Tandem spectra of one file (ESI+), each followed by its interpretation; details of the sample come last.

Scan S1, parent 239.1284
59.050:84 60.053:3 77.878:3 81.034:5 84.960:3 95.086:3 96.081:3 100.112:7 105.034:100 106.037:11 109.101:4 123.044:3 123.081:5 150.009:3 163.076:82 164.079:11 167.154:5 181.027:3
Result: Ion C13H19O4+, likely [M+H]+ of C13H18O4; structure open. Likely class: Benzene and substituted derivatives. Retention time: 3.7 min.
Ranked candidates for C13H18O4 [M+H]+: 1-(1-hydroxypropan-2-yloxy)propan-2-yl benzoate, CC(CO)OCC(C)OC(=O)c1ccccc1, p=5%; 3-(3-hydroxypropoxy)propyl benzoate, O=C(OCCCOCCCO)c1ccccc1, p=4%; 1-(2-hydroxypropoxy)propan-2-yl benzoate, CC(O)COCC(C)OC(=O)c1ccccc1, p=3%; something else, p=88%
Peaks: 59.050 = C3H7O+ (loss of C10H12O3); 81.034 = C5H5O+ (loss of C8H14O3); 105.034 = C7H5O+ (loss of C6H14O3); 109.101 = C8H13+ (loss of C5H6O4); 123.081 = C8H11O+ (loss of C5H8O3); 163.076 = C10H11O2+ (loss of C3H8O2)

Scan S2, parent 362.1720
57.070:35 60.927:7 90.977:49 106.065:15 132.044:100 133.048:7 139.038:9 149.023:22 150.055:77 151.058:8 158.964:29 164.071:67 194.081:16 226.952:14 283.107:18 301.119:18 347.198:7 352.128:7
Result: Ion C18H24N3O5+, likely [M+NH4]+ of C18H20N2O5; structure open. Likely class: Benzene and substituted derivatives. Retention time: 3.7 min.
Ranked candidates for C18H20N2O5 [M+NH4]+: COC(=O)Nc1ccc(Cc2ccc(NC(=O)OCCO)cc2)cc1 (in silico), p=22%; something else, p=78%
Peaks: 57.070 = C4H9+; 106.065 = C7H8N+; 132.044 = C8H6NO+; 139.038 = C7H7O3+; 149.023 = C8H5O3+; 150.055 = C8H8NO2+; 164.071 = C9H10NO2+ (loss of C9H14N2O3); 194.081 = C10H12NO3+ (loss of C8H12N2O2); 283.107 = C16H15N2O3+ (loss of C2H9NO2); 301.119 = C16H17N2O4+ (loss of C2H7NO)

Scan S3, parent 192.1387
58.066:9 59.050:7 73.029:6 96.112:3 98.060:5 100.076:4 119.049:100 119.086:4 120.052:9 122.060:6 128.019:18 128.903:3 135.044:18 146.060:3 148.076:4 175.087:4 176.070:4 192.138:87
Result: Ion formula C12H18NO+; adduct and structure open. Likely class: Benzene and substituted derivatives. Retention time: 3.8 min.
Peaks: 58.066 = C3H8N+ (loss of C9H10O); 59.050 = C3H7O+ (loss of C9H11N); 98.060 = C5H8NO+ (loss of C7H10); 119.049 = C8H7O+ (loss of C4H11N); 122.060 = C7H8NO+ (loss of C5H10); 148.076 = C9H10NO+ (loss of C3H8); 192.138 = C12H18NO+ (precursor)

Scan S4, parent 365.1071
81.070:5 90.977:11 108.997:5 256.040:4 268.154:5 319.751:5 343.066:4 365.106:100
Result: Unknown. Retention time: 3.8 min.

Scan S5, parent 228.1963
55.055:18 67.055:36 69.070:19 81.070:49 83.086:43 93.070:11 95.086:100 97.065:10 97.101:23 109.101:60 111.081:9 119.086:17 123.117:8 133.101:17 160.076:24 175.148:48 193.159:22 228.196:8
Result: Ion formula C13H26NO2+; adduct and structure open. Likely class: Fatty Acyls. Retention time: 3.9 min.
Peaks: 55.055 = C4H7+ (loss of C9H19NO2); 67.055 = C5H7+ (loss of C8H19NO2); 69.070 = C5H9+ (loss of C8H17NO2); 81.070 = C6H9+ (loss of C7H17NO2); 83.086 = C6H11+ (loss of C7H15NO2); 93.070 = C7H9+ (loss of C6H17NO2); 95.086 = C7H11+ (loss of C6H15NO2); 97.065 = C6H9O+ (loss of C7H17NO); 97.101 = C7H13+ (loss of C6H13NO2); 109.101 = C8H13+ (loss of C5H13NO2); 111.081 = C7H11O+ (loss of C6H15NO); 119.086 = C9H11+ (loss of C4H15NO2); 123.117 = C9H15+ (loss of C4H11NO2); 133.101 = C10H13+ (loss of C3H13NO2); 175.148 = C13H19+ (loss of 2 H2O + NH3); 193.159 = C13H21O+ (loss of H2O + NH3); 228.196 = C13H26NO2+ (precursor)

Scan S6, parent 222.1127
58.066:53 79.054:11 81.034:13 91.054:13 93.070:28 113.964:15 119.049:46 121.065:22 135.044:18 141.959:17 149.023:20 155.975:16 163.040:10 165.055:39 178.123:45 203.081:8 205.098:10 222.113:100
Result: Ion formula C12H16NO3+; adduct and structure open. Retention time: 4.1 min.
Peaks: 58.066 = C3H8N+ (loss of C9H8O3); 79.054 = C6H7+ (loss of C6H9NO3); 81.034 = C5H5O+ (loss of C7H11NO2); 91.054 = C7H7+ (loss of C5H9NO3); 93.070 = C7H9+ (loss of C5H7NO3); 119.049 = C8H7O+ (loss of C4H9NO2); 121.065 = C8H9O+ (loss of C4H7NO2); 135.044 = C8H7O2+ (loss of C4H9NO); 149.023 = C8H5O3+ (loss of C4H11N); 163.040 = C9H7O3+ (loss of C3H9N); 165.055 = C9H9O3+ (loss of C3H7N); 178.123 = C11H16NO+ (loss of CO2); 222.113 = C12H16NO3+ (precursor)

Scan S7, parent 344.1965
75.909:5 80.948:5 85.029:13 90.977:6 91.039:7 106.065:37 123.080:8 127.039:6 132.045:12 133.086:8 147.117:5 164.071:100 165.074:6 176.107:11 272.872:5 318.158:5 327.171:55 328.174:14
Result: Ion C19H26N3O3+, likely [M+NH4]+ of C19H22N2O3; structure open. Likely class: Benzene and substituted derivatives. Retention time: 4.2 min.
Ranked candidates for C19H22N2O3 [M+NH4]+: COC(=O)Nc1ccc(Cc2ccc(NC(=O)C(C)C)cc2)cc1, p=47%; CCCC(=O)Nc1ccc(Cc2ccc(NC(=O)OC)cc2)cc1 (in silico), p=4%; something else, p=49%
Peaks: 85.029 = C4H5O2+; 91.039 = C3H7O3+; 106.065 = C7H8N+; 123.080 = C8H11O+; 127.039 = C6H7O3+; 132.045 = C8H6NO+; 147.117 = C11H15+ (loss of C8H11N3O3); 164.071 = C9H10NO2+ (loss of C10H16N2O); 176.107 = C11H14NO+ (loss of C8H12N2O2); 327.171 = C19H23N2O3+ (loss of NH3)

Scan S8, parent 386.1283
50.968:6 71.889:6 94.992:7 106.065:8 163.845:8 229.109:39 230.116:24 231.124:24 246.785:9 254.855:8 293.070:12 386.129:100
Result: Ion C18H20N5O3S+, likely [M+H]+ of C18H19N5O3S; structure open. Likely class: Benzene and substituted derivatives. Retention time: 4.4 min.
Ranked candidates for C18H19N5O3S [M+H]+: Nc1ccc(S(=O)(=O)Nc2nc3ccccc3nc2N2CCOCC2)cc1, p=11%; something else, p=89%
Peaks: 106.065 = C7H8N+; 229.109 = C12H13N4O+ (loss of C6H7NO2S); 230.116 = C12H14N4O+•; 231.124 = C12H15N4O+ (loss of C6H5NO2S); 293.070 = C12H13N4O3S+ (loss of C6H7N); 386.129 = C18H20N5O3S+ (precursor)

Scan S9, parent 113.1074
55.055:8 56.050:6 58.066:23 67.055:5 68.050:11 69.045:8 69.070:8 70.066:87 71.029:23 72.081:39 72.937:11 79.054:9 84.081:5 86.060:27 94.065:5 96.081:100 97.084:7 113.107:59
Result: Ion formula C6H13N2+; adduct and structure open. Retention time: 4.4 min.
Peaks: 55.055 = C4H7+ (loss of C2H6N2); 56.050 = C3H6N+ (loss of C3H7N); 58.066 = C3H8N+ (loss of C3H5N); 67.055 = C5H7+ (loss of CH6N2); 68.050 = C4H6N+ (loss of C2H7N); 69.045 = C3H5N2+ (loss of C3H8); 69.070 = C5H9+ (loss of CH4N2); 70.066 = C4H8N+ (loss of C2H5N); 72.081 = C4H10N+ (loss of C2H3N); 84.081 = C5H10N+ (loss of CH3N); 96.081 = C6H10N+ (loss of NH3); 113.107 = C6H13N2+ (precursor)

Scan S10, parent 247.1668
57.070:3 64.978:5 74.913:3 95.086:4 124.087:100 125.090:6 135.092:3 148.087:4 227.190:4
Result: Ion formula C12H19N6+; adduct and structure open. Retention time: 4.4 min.
Peaks: 95.086 = C7H11+ (loss of C5H8N6); 124.087 = C6H10N3+ (loss of C6H9N3); 148.087 = C8H10N3+ (loss of C4H9N3)

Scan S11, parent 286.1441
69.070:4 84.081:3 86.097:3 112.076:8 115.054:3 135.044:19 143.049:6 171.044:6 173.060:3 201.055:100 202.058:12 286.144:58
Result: C17H19NO3, seen as [M+H]+. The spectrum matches Piperine, O=C(C=CC=Cc1ccc2c(c1)OCO2)N1CCCCC1 (MSI level 2). Compound class: Alkaloids and derivatives. Retention time: 4.4 min.
Peaks: 69.070 = C5H9+; 84.081 = C5H10N+ tetrahydropyridinium (piperidine type); 86.097 = C5H12N+ (*N1CCCCC1); 112.076 = C6H10NO+ (*C(=O)N1CCCCC1); 115.054 = C9H7+ (loss of C8H13NO3); 135.044 = C8H7O2+ (loss of C9H13NO); 143.049 = C10H7O+ (loss of C7H13NO2); 171.044 = C11H7O2+ (loss of C6H13NO); 173.060 = C11H9O2+ (*C=CC=Cc1ccc2c(c1)OCO2); 201.055 = C12H9O3+ (*C(=O)C=CC=Cc1ccc2c(c1)OCO2); 286.144 = C17H20NO3+ (precursor)

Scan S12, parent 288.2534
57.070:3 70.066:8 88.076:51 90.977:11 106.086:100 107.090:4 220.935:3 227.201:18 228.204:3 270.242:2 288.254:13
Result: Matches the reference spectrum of Lauryl diethanolamide. Formula C16H33NO3, ion [M+H]+, structure CCCCCCCCCCCC(=O)N(CCO)CCO. The spectrum does not place double bonds or branches. Retention time: 4.6 min.
Peaks: 57.070 = C4H9+; 70.066 = C4H8N+; 88.076 = C4H10NO+; 106.086 = C4H12NO2+ (loss of C12H22O); 227.201 = C14H27O2+ (loss of C2H7NO); 270.242 = C16H32NO2+ (loss of H2O); 288.254 = C16H34NO3+ (precursor)

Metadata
Sample origin: Homo sapiens
MS platform: Q Exactive
Study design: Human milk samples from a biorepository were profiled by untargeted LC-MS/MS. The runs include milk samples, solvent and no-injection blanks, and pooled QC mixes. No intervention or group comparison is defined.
Material: human milk
MassIVE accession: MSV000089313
